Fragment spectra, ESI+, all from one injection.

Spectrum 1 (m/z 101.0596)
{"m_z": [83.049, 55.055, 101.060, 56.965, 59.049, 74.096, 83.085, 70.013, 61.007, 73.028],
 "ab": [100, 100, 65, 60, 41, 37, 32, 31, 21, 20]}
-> C5H9O2+; most likely C5H8O2 as [M+H]+. No structure assigned. RT 142 s.
Fragment ions: 55.055: C4H7+ | 59.049: C3H7O+ | 73.028: C3H5O2+ | 83.049: C5H7O+ | 101.060: C5H9O2+ precursor
Chance of each structure for C5H8O2 [M+H]+: Acetylacetone, CC(=O)CC(C)=O: 0.25 | 4-Oxopentanal, CC(=O)CCC=O: 0.11 | Glutaraldehyde, O=CCCCC=O: 0.07 | 5-valerolactone, O=C1CCCCO1: 0.06 | other: 0.51

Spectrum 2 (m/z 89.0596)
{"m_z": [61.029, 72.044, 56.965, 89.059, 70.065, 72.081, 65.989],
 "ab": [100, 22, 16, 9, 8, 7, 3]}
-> The ion is C4H9O2+. Possibly formed in the source. RT 212 s.
Fragment ions: 61.029: C2H5O2+ | 89.059: C4H9O2+ precursor

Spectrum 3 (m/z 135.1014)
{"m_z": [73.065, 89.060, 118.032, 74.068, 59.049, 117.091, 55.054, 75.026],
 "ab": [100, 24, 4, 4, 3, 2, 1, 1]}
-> The ion is C6H15O3+. RT 192 s.
Fragment ions: 73.065: C4H9O+ | 89.060: C4H9O2+

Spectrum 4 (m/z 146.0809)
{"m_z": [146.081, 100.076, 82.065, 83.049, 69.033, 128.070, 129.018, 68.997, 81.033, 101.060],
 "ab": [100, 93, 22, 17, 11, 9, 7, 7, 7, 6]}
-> C6H12NO3+; most likely C6H11NO3 as [M+H]+. No structure assigned. Class: Carboxylic acids and derivatives. RT 131 s.
Fragment ions: 68.997: C3HO2+ | 69.033: C4H5O+ | 81.033: C5H5O+ | 82.065: C5H8N+ | 83.049: C5H7O+ | 100.076: C5H10NO+ | 101.060: C5H9O2+ | 128.070: C6H10NO2+ | 146.081: C6H12NO3+ precursor
Chance of each structure for C6H11NO3 [M+H]+: CN1CC(O)CC1C(=O)O: 0.06 | O=C(O)C1CCC(O)CN1: 0.06 | other: 0.88

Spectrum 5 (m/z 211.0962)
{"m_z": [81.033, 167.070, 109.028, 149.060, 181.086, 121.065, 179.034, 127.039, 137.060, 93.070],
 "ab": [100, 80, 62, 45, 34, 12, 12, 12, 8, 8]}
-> The ion is C11H15O4+. RT 156 s.
Fragment ions: 81.033: C5H5O+ | 93.070: C7H9+ | 109.028: C6H5O2+ | 121.065: C8H9O+ | 127.039: C6H7O3+ | 137.060: C8H9O2+ | 149.060: C9H9O2+ | 167.070: C9H11O3+ | 181.086: C10H13O3+

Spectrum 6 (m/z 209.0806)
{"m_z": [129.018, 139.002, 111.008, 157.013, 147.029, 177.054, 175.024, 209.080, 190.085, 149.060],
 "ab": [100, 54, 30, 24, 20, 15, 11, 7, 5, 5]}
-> The ion is C11H13O4+. RT 110 s.
Fragment ions: 111.008: C5H3O3+ | 129.018: C5H5O4+ | 149.060: C9H9O2+ | 177.054: C10H9O3+ | 209.080: C11H13O4+ precursor

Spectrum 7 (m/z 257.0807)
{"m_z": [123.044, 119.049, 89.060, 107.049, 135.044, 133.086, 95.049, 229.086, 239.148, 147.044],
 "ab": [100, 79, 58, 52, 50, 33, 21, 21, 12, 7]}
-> C15H13O4+; most likely C15H12O4 as [M+H]+. No structure assigned. RT 129 s.
Fragment ions: 95.049: C6H7O+ | 107.049: C7H7O+ | 119.049: C8H7O+ | 123.044: C7H7O2+ | 135.044: C8H7O2+ | 147.044: C9H7O2+ | 229.086: C14H13O3+

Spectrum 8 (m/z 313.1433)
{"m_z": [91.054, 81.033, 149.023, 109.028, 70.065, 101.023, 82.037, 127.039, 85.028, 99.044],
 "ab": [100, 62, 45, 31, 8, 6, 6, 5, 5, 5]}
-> Benzyl butyl phthalate, CCCCOC(=O)c1ccccc1C(=O)OCc1ccccc1 or a close isomer (C19H20O4, [M+H]+). Class: Benzene and substituted derivatives. RT 99 s.
Fragment ions: 81.033: C5H5O+ | 85.028: C4H5O2+ | 91.054: C7H7+ | 99.044: C5H7O2+ | 101.023: C4H5O3+ | 109.028: C6H5O2+ | 127.039: C6H7O3+ | 149.023: C8H5O3+
Chance of each structure for C19H20O4 [M+H]+: Benzyl butyl phthalate, CCCCOC(=O)c1ccccc1C(=O)OCc1ccccc1: 0.93 | other: 0.07

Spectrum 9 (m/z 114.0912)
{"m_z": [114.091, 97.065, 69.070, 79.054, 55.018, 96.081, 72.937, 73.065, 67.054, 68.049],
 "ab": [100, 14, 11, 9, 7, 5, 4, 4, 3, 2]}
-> The ion is C6H12NO+. RT 146 s.
Fragment ions: 55.018: C3H3O+ | 67.054: C5H7+ | 68.049: C4H6N+ | 69.070: C5H9+ | 73.065: C4H9O+ | 79.054: C6H7+ | 96.081: C6H10N+ | 97.065: C6H9O+ | 114.091: C6H12NO+ precursor

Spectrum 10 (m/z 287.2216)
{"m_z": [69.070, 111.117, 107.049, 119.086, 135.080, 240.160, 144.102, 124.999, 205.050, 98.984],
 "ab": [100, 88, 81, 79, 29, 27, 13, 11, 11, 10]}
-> Best structure, with high confidence: 2,2,4-Trimethyl-1,3-pentadienol diisobutyrate, CC(C)C(=O)OCC(C)(C)C(OC(=O)C(C)C)C(C)C (C16H30O4, [M+H]+). Class: Carboxylic acids and derivatives. RT 228 s.
Fragment ions: 69.070: C5H9+ | 107.049: C7H7O+ | 111.117: C8H15+ | 119.086: C9H11+ | 135.080: C9H11O+
Chance of each structure for C16H30O4 [M+H]+: 2,2,4-Trimethyl-1,3-pentadienol diisobutyrate, CC(C)C(=O)OCC(C)(C)C(OC(=O)C(C)C)C(C)C: 0.92 | other: 0.08

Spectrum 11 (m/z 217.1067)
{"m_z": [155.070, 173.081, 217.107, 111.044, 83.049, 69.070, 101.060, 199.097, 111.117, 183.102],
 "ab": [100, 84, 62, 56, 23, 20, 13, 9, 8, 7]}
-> The ion is C10H17O5+. RT 219 s.
Fragment ions: 69.070: C5H9+ | 83.049: C5H7O+ | 101.060: C5H9O2+ | 111.044: C6H7O2+ | 111.117: C8H15+ | 155.070: C8H11O3+ | 173.081: C8H13O4+ | 199.097: C10H15O4+ | 217.107: C10H17O5+ precursor

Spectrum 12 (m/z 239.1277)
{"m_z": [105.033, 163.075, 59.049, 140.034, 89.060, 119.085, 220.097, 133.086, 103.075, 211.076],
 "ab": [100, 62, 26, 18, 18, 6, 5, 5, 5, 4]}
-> C13H19O4+; most likely C13H18O4 as [M+H]+. No structure assigned. RT 167 s.
Fragment ions: 59.049: C3H7O+ | 89.060: C4H9O2+ | 103.075: C5H11O2+ | 105.033: C7H5O+ | 119.085: C9H11+ | 133.086: C6H13O3+ | 163.075: C10H11O2+
Chance of each structure for C13H18O4 [M+H]+: 2-[2-(2-methoxyethoxy)ethoxy]-1-phenylethanone, COCCOCCOCC(=O)c1ccccc1: 0.14 | 1-(2-hydroxypropoxy)propan-2-yl benzoate, CC(O)COCC(C)OC(=O)c1ccccc1: 0.09 | other: 0.77

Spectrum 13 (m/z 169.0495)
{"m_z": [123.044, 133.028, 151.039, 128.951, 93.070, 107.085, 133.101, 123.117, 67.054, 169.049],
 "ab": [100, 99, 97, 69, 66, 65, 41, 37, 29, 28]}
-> C8H9O4+; most likely C8H8O4 as [M+H]+. No structure assigned. RT 176 s.
Fragment ions: 67.054: C5H7+ | 123.044: C7H7O2+ | 133.028: C8H5O2+ | 151.039: C8H7O3+ | 169.049: C8H9O4+ precursor

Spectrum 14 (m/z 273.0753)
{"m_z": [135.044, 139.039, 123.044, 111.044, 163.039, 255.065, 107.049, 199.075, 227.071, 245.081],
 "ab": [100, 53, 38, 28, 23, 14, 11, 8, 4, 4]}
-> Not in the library, but it fragments like Dihydrodaidzein (O=C1c2ccc(O)cc2OCC1c1ccc(O)cc1) offset by +15.9949 = +O. 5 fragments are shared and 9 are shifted. Likely C15H12O5, observed as [M+H]+. Likely change: an extra oxygen (hydroxylated or oxidized form). Treat the relationship as a lead only. RT 160 s.
Fragment ions: 107.049: C7H7O+ | 111.044: C6H7O2+ | 123.044: C7H7O2+ | 135.044: C8H7O2+ | 139.039: C7H7O3+ | 163.039: C9H7O3+ | 199.075: C13H11O2+ | 245.081: C14H13O4+ | 255.065: C15H11O4+

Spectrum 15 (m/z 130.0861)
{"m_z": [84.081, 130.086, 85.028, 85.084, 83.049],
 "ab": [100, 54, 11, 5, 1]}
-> C6H12NO2+; most likely C6H11NO2 as [M+H]+. No structure assigned. RT 128 s.
Fragment ions: 84.081: C5H10N+ | 85.028: C4H5O2+ | 130.086: C6H12NO2+ precursor

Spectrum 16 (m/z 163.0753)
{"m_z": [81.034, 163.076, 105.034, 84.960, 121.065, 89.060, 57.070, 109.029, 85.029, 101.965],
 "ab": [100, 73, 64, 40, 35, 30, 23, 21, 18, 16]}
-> The ion is C10H11O2+. RT 170 s.
Fragment ions: 81.034: C5H5O+ | 85.029: C4H5O2+ | 105.034: C7H5O+ | 109.029: C6H5O2+ | 121.065: C8H9O+ | 163.076: C10H11O2+ precursor

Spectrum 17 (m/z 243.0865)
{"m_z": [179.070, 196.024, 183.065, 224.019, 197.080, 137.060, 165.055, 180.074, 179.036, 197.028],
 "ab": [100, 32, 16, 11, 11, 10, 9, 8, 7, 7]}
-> C11H15O6+; most likely C11H14O6 as [M+H]+. No structure assigned. RT 187 s.
Fragment ions: 137.060: C8H9O2+ | 165.055: C9H9O3+ | 179.070: C10H11O3+ | 183.065: C9H11O4+ | 197.080: C10H13O4+

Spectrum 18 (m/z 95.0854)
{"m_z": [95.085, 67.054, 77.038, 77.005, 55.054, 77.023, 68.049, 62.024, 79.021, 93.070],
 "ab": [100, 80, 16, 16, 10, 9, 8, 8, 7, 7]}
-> The ion is C7H11+. Possibly formed in the source. RT 207 s.
Fragment ions: 55.054: C4H7+ | 67.054: C5H7+ | 95.085: C7H11+ precursor

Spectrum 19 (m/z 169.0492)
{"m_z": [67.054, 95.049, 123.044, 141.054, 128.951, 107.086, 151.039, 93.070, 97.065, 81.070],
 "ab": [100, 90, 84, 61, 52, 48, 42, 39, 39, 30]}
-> The ion is C8H9O4+. RT 197 s.
Fragment ions: 67.054: C5H7+ | 81.070: C6H9+ | 95.049: C6H7O+ | 97.065: C6H9O+ | 123.044: C7H7O2+ | 141.054: C7H9O3+ | 151.039: C8H7O3+

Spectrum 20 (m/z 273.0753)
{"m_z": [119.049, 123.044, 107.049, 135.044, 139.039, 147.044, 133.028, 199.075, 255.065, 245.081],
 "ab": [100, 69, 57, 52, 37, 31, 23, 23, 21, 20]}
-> C15H13O5+; most likely C15H12O5 as [M+H]+. No structure assigned. RT 181 s.
Fragment ions: 107.049: C7H7O+ | 119.049: C8H7O+ | 123.044: C7H7O2+ | 133.028: C8H5O2+ | 135.044: C8H7O2+ | 139.039: C7H7O3+ | 147.044: C9H7O2+ | 199.075: C13H11O2+ | 245.081: C14H13O4+ | 255.065: C15H11O4+

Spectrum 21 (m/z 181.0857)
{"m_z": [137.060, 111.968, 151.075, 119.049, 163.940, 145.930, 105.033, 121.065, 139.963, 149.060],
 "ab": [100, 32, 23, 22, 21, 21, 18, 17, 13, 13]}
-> The ion is C10H13O3+. RT 159 s.
Fragment ions: 105.033: C7H5O+ | 119.049: C8H7O+ | 121.065: C8H9O+ | 137.060: C8H9O2+ | 149.060: C9H9O2+ | 151.075: C9H11O2+

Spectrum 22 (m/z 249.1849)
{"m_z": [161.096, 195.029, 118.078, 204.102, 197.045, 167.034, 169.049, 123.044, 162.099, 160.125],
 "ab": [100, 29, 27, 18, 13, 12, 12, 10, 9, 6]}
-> The ion is C16H25O2+. RT 147 s.
Fragment ions: 118.078: C9H10+• | 123.044: C7H7O2+ | 161.096: C11H13O+

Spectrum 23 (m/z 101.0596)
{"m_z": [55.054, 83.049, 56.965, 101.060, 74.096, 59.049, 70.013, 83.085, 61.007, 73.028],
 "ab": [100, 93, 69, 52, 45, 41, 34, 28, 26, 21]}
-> The ion is C5H9O2+. Possibly formed in the source. RT 206 s.
Fragment ions: 55.054: C4H7+ | 59.049: C3H7O+ | 73.028: C3H5O2+ | 83.049: C5H7O+ | 101.060: C5H9O2+ precursor

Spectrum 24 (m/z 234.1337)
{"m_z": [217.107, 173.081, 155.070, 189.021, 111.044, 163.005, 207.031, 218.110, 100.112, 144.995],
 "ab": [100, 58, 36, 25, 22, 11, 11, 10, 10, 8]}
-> The ion is C10H20NO5+. RT 157 s.
Fragment ions: 111.044: C6H7O2+ | 155.070: C8H11O3+ | 173.081: C8H13O4+ | 217.107: C10H17O5+

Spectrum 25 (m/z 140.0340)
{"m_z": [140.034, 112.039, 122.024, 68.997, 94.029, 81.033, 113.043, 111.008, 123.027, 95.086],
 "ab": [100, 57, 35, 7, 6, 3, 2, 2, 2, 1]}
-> C6H6NO3+; most likely C6H5NO3 as [M+H]+. No structure assigned. RT 107 s.
Fragment ions: 68.997: C3HO2+ | 81.033: C5H5O+ | 94.029: C5H4NO+ | 111.008: C5H3O3+ | 112.039: C5H6NO2+ | 122.024: C6H4NO2+ | 140.034: C6H6NO3+ precursor
Chance of each structure for C6H5NO3 [M+H]+: 5-Hydroxypicolinic acid, O=C(O)c1ccc(O)cn1: 0.16 | 2-oxo-3H-pyridine-6-carboxylic acid, O=C1CC=CC(C(=O)O)=N1: 0.03 | other: 0.81

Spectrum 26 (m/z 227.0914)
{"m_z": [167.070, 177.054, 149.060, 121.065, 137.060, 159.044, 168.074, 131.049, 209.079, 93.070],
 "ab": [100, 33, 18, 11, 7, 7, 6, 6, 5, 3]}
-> C11H15O5+; most likely C11H14O5 as [M+H]+. No structure assigned. RT 121 s.
Fragment ions: 121.065: C8H9O+ | 131.049: C9H7O+ | 137.060: C8H9O2+ | 149.060: C9H9O2+ | 159.044: C10H7O2+ | 167.070: C9H11O3+ | 177.054: C10H9O3+

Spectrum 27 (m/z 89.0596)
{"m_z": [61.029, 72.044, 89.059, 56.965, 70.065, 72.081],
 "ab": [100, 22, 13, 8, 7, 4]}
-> The ion is C4H9O2+. Possibly formed in the source. RT 180 s.
Fragment ions: 61.029: C2H5O2+ | 89.059: C4H9O2+ precursor

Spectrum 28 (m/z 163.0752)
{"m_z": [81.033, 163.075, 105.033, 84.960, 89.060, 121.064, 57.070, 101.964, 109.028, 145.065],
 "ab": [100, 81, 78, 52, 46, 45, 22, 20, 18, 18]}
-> The ion is C10H11O2+. RT 206 s.
Fragment ions: 81.033: C5H5O+ | 105.033: C7H5O+ | 109.028: C6H5O2+ | 121.064: C8H9O+ | 145.065: C10H9O+ | 163.075: C10H11O2+ precursor
Chance of each structure for C10H10O2 [M+H]+: Benzoylacetone, CC(=O)CC(=O)c1ccccc1: 0.16 | tricyclo[5.2.1.02,6]dec-4-ene-3,9-dione, O=C1CC2CC1C1C(=O)C=CC21: 0.10 | 1,2-dihydronaphthalene-1,2-diol, OC1C=Cc2ccccc2C1O: 0.09 | tricyclo[5.2.1.02,6]dec-8-ene-3,10-dione, O=C1C2C=CC1C1C(=O)CCC21: 0.06 | tricyclo[5.2.1.02,6]dec-4-ene-3,8-dione, O=C1CC2CC1C1C=CC(=O)C21: 0.05 | other: 0.54

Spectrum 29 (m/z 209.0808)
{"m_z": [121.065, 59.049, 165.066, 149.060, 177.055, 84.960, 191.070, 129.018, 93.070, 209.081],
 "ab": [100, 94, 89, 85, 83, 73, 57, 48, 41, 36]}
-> The ion is C11H13O4+. RT 178 s.
Fragment ions: 59.049: C3H7O+ | 93.070: C7H9+ | 121.065: C8H9O+ | 129.018: C5H5O4+ | 149.060: C9H9O2+ | 177.055: C10H9O3+ | 191.070: C11H11O3+ | 209.081: C11H13O4+ precursor
Chance of each structure for C11H12O4 [M+H]+: Sinapaldehyde, COc1cc(C=CC=O)cc(OC)c1O: 0.19 | Methyl ferulate, COC(=O)C=Cc1ccc(O)c(OC)c1: 0.06 | other: 0.75

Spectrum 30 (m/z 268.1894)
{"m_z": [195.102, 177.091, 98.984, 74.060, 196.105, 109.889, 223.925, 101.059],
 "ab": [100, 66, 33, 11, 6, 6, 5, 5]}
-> The ion is C15H26NO3+. RT 221 s.
Fragment ions: 101.059: C5H9O2+ | 195.102: C11H15O3+

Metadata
Listed for the study as a whole: Aspergillaceae sp., Meruliaceae sp.
Mass spectrometer: Q Exactive Plus
Extract: 50/50 methanol/water
Material: unwetted wood shavings
Project: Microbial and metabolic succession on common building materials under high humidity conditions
Keywords: metabolomics, built environment, wood
